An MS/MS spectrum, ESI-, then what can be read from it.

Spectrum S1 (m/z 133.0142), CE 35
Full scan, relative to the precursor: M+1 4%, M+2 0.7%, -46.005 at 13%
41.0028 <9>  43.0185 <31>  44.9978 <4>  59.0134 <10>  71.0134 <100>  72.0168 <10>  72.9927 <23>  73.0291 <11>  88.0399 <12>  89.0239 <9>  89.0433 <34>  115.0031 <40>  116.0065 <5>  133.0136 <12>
Ion formula C4H5O5-; adduct and structure open. Observed at 9.1 min.
Peak formulas, by exact mass: 133.0136 C4H5O5- precursor; 115.0031 C4H3O4-; 89.0239 C3H5O3-; 72.9927 C2HO3-; 71.0134 C3H3O2-; 59.0134 C2H3O2-; 44.9978 CHO2-; 43.0185 C2H3O-; 41.0028 C2HO-

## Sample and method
Organism: Homo sapiens
Mass spectrometer: Thermo Orbitrap Fusion Lumos Tribrid
Preparation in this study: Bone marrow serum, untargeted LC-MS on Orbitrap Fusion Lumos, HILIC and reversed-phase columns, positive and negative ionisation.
This injection: method: HILIC negative; material: bone marrow serum; treatment: CD19 CAR T cell therapy; time: day 28 after CAR T infusion; clinical group: leukemia, long-term responder to CD19 CAR T therapy
Title: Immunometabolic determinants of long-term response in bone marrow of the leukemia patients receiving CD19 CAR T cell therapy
